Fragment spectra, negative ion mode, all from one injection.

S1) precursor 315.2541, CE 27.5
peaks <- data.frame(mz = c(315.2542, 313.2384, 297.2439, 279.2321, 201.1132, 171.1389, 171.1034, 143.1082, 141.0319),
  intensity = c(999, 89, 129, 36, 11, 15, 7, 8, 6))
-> C18H36O4, [M-H]-: 9,10-Dihydroxystearic acid or an isomer (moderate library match). CCCCCCCCC(O)C(O)CCCCCCCC(=O)O Branching and double-bond position are not determined by this spectrum. (Fatty Acyls). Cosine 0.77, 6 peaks.
Peaks:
171.1034 = C9H15O3-
171.1389 = C10H19O2-
201.1132 = C10H17O4-
297.2439 = C18H33O3- (H2O lost)
315.2542 = precursor

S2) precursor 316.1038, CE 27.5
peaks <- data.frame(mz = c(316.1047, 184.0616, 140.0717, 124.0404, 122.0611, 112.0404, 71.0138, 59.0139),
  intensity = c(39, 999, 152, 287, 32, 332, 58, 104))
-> The ion is C13H18NO8-. Estimated probability 1.00.
Peaks:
59.0139 = C2H3O2-
71.0138 = C3H3O2-
112.0404 = C5H6NO2-
124.0404 = C6H6NO2-
140.0717 = C7H10NO2-
184.0616 = C8H10NO4-
316.1047 = precursor

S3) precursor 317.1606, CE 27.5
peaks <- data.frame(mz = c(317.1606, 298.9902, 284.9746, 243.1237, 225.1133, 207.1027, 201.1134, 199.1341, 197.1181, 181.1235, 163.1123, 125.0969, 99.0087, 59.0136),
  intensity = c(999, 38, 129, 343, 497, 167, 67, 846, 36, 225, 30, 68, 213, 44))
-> The ion is C15H25O7-. Estimated probability 1.00.
Peaks:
59.0136 = C2H3O2-
99.0087 = C4H3O3-
125.0969 = C8H13O-
181.1235 = C11H17O2-
197.1181 = C11H17O3-
199.1341 = C11H19O3-
201.1134 = C10H17O4-
207.1027 = C12H15O3-
225.1133 = C12H17O4- (C3H8O3 lost)
243.1237 = C12H19O5- (C3H6O2 lost)
317.1606 = precursor

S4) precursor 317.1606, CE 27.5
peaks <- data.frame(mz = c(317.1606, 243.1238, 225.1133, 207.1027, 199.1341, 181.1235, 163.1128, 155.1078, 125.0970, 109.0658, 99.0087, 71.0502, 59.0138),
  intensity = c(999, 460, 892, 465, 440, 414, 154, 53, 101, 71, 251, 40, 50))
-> The ion is C15H25O7-. Estimated probability 1.00.
Peaks:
59.0138 = C2H3O2-
71.0502 = C4H7O-
99.0087 = C4H3O3-
109.0658 = C7H9O-
125.0970 = C8H13O-
155.1078 = C9H15O2-
163.1128 = C11H15O-
181.1235 = C11H17O2-
199.1341 = C11H19O3-
207.1027 = C12H15O3-
225.1133 = C12H17O4- (C3H8O3 lost)
243.1238 = C12H19O5- (C3H6O2 lost)
317.1606 = precursor

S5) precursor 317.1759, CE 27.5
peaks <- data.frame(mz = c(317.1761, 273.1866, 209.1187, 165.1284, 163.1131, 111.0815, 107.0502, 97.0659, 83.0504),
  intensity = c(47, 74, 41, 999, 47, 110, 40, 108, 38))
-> Likely formula C19H26O4 ([M-H]-, ion C19H25O4-). Estimated probability 0.99.
Peaks:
97.0659 = C6H9O-
107.0502 = C7H7O-
111.0815 = C7H11O-
163.1131 = C11H15O-
165.1284 = C11H17O-
209.1187 = C12H17O3-
273.1866 = C18H25O2- (CO2 lost)
317.1761 = precursor

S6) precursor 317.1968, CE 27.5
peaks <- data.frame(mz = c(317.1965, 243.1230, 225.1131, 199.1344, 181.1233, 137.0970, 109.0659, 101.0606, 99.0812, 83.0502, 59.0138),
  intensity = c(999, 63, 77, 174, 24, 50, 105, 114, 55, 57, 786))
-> Likely formula C16H30O6 ([M-H]-, ion C16H29O6-). Estimated probability 0.84.
Peaks:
59.0138 = C2H3O2-
83.0502 = C5H7O-
99.0812 = C6H11O-
101.0606 = C5H9O2-
109.0659 = C7H9O-
137.0970 = C9H13O-
199.1344 = C11H19O3-
317.1965 = precursor

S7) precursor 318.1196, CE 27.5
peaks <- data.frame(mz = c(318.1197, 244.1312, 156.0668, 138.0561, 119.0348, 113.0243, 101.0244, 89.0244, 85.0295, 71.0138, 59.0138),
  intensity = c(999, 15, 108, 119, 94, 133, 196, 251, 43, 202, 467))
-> Likely formula C13H21NO8 ([M-H]-, ion C13H20NO8-). Estimated probability 0.99.
Peaks:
59.0138 = C2H3O2-
71.0138 = C3H3O2-
85.0295 = C4H5O2-
89.0244 = C3H5O3-
101.0244 = C4H5O3-
113.0243 = C5H5O3-
119.0348 = C4H7O4-
138.0561 = C7H8NO2-
156.0668 = C7H10NO3-
318.1197 = precursor

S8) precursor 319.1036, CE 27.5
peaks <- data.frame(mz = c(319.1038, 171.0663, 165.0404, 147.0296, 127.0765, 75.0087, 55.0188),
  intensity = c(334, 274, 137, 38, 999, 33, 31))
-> The ion is C13H19O9-. Estimated probability 0.95.
Peaks:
127.0765 = C7H11O2-
165.0404 = C5H9O6-
171.0663 = C8H11O4-
319.1038 = precursor

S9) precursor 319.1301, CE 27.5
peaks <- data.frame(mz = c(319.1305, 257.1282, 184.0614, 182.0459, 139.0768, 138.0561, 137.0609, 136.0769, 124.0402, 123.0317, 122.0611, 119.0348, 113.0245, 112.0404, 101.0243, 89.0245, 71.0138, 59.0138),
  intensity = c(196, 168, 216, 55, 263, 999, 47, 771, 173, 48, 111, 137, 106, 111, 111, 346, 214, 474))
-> Likely formula C16H20N2O5 ([M-H]-, ion C16H19N2O5-). Estimated probability 0.94.
Peaks:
59.0138 = C2H3O2-
71.0138 = C3H3O2-
89.0245 = C3H5O3-
101.0243 = C4H5O3-
112.0404 = C5H6NO2-
113.0245 = C5H5O3-
119.0348 = C4H7O4-
122.0611 = C7H8NO-
124.0402 = C6H6NO2-
136.0769 = C8H10NO-
137.0609 = C8H9O2-
138.0561 = C7H8NO2-
139.0768 = C8H11O2-
182.0459 = C8H8NO4-
184.0614 = C8H10NO4-
319.1305 = precursor

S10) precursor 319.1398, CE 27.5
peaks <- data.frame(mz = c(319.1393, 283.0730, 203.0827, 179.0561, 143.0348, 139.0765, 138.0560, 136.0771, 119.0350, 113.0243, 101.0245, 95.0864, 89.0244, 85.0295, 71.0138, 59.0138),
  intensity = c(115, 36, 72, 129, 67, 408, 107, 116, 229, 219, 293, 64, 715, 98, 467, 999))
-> The ion is C14H23O8-. Estimated probability 1.00.
Peaks:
59.0138 = C2H3O2-
71.0138 = C3H3O2-
85.0295 = C4H5O2-
89.0244 = C3H5O3-
95.0864 = C7H11-
101.0245 = C4H5O3-
113.0243 = C5H5O3-
119.0350 = C4H7O4-
139.0765 = C8H11O2-
143.0348 = C6H7O4-
179.0561 = C6H11O6-
319.1393 = precursor

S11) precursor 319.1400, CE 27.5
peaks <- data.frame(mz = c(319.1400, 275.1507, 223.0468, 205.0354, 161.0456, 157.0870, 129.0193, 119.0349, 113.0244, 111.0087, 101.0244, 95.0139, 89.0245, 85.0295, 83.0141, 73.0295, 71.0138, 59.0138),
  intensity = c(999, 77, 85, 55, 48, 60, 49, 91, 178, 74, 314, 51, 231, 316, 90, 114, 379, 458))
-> Likely formula C14H24O8 ([M-H]-, ion C14H23O8-). Estimated probability 0.98.
Peaks:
59.0138 = C2H3O2-
71.0138 = C3H3O2-
73.0295 = C3H5O2-
83.0141 = C4H3O2-
85.0295 = C4H5O2-
89.0245 = C3H5O3-
95.0139 = C5H3O2-
101.0244 = C4H5O3-
111.0087 = C5H3O3-
113.0244 = C5H5O3-
119.0349 = C4H7O4-
129.0193 = C5H5O4-
157.0870 = C8H13O3-
161.0456 = C6H9O5-
205.0354 = C7H9O7-
223.0468 = C7H11O8- (C7H12 lost)
275.1507 = C13H23O6- (CO2 lost)
319.1400 = precursor

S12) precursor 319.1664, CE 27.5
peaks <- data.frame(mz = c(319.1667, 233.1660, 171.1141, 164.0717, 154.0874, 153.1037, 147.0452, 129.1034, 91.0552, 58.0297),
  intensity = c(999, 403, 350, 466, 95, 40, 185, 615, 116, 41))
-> The ion is C17H23N2O4-. Likely class: Carboxylic acids and derivatives. Estimated probability 1.00.
Peaks:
58.0297 = C2H4NO-
91.0552 = C7H7-
129.1034 = C6H13N2O-
147.0452 = C9H7O2-
153.1037 = C8H13N2O-
154.0874 = C8H12NO2-
164.0717 = C9H10NO2-
171.1141 = C8H15N2O2-
233.1660 = C14H21N2O- (C3H2O3 lost)
319.1667 = precursor

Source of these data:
Source given for the study: Astragalus membranaceus
Acquired on: Q Exactive
Project: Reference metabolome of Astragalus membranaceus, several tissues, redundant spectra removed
